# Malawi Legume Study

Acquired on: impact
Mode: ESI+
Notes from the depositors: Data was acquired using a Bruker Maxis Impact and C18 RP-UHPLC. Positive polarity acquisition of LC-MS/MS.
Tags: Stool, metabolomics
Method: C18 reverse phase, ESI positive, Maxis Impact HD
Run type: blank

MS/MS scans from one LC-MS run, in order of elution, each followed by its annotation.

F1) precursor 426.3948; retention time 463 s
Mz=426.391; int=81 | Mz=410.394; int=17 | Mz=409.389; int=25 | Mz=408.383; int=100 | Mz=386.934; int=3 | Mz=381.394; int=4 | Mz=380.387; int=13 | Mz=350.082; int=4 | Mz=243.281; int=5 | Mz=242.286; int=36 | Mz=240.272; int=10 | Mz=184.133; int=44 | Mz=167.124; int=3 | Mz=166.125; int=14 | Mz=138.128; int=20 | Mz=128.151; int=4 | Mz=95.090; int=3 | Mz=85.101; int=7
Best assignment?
Ion C26H52NO3+, likely [M+H]+ of C26H51NO3; structure open. Likely class: Fatty Acyls.
Ranked candidates for C26H51NO3 [M+H]+: CCCCCCCCCCCCCCCCNC(=O)CCCCCCCCC(=O)O (in silico) 0.18; not listed 0.82
Peaks: 85.101 = C6H13+; 138.128 = C9H16N+; 184.133 = C10H18NO2+; 242.286 = C16H36N+; 380.387 = C25H50NO+; 408.383 = C26H50NO2+; 426.391 = precursor

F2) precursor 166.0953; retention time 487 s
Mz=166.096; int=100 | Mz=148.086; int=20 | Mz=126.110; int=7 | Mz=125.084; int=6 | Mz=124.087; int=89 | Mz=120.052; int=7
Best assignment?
Ion C6H13N3NaO+, likely [M+Na]+ of C6H13N3O; structure open.
Peaks: 120.052 = C4H7N3Na+; 124.087 = C6H10N3+; 148.086 = C6H11N3Na+; 166.096 = precursor

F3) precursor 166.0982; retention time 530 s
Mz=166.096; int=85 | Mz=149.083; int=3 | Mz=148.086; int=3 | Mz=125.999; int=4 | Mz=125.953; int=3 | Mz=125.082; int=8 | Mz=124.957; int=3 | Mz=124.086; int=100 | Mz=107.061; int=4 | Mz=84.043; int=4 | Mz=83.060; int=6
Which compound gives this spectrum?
Ion C8H12N3O+, likely [M+H]+ of C8H11N3O; structure open. Likely class: Organonitrogen compounds.
Ranked candidates for C8H11N3O [M+H]+: N-(4,6-dimethylpyrimidin-2-yl)acetamide, CC(=O)Nc1nc(C)cc(C)n1 0.05; N-(2,5-dimethylpyrimidin-4-yl)acetamide, CC(=O)Nc1nc(C)ncc1C (in silico) 0.05; not listed 0.90
Peaks: 83.060 = C4H7N2+; 107.061 = C6H7N2+; 124.086 = C6H10N3+; 166.096 = precursor

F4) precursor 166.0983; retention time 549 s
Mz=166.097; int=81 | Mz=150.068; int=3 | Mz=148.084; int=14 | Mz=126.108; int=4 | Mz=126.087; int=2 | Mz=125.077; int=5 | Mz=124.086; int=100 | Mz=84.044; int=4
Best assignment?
Ion C8H12N3O+, likely [M+H]+ of C8H11N3O; structure open. Likely class: Organonitrogen compounds.
Ranked candidates for C8H11N3O [M+H]+: N-(4,6-dimethylpyrimidin-2-yl)acetamide, CC(=O)Nc1nc(C)cc(C)n1 0.05; N-(2,5-dimethylpyrimidin-4-yl)acetamide, CC(=O)Nc1nc(C)ncc1C (in silico) 0.05; not listed 0.90
Peaks: 84.044 = C4H6NO+; 124.086 = C6H10N3+; 166.097 = precursor

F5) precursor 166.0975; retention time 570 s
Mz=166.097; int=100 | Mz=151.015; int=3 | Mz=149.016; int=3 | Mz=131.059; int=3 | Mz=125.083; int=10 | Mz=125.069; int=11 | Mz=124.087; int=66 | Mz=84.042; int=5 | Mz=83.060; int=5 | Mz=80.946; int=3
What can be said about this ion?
Ion C8H12N3O+, likely [M+H]+ of C8H11N3O; structure open. Likely class: Organonitrogen compounds.
Ranked candidates for C8H11N3O [M+H]+: N-(2,5-dimethylpyrimidin-4-yl)acetamide, CC(=O)Nc1nc(C)ncc1C (in silico) 0.08; N-(2,6-dimethylpyrimidin-4-yl)acetamide, CC(=O)Nc1cc(C)nc(C)n1 (in silico) 0.06; N-(4,6-dimethylpyrimidin-2-yl)acetamide, CC(=O)Nc1nc(C)cc(C)n1 0.06; not listed 0.80
Peaks: 83.060 = C4H7N2+; 124.087 = C6H10N3+; 166.097 = precursor

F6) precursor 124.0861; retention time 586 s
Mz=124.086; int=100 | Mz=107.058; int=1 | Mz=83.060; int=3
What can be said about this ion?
Ion formula C6H10N3+; adduct and structure open. Likely class: Diazines.
Peaks: 83.060 = C4H7N2+; 124.086 = precursor
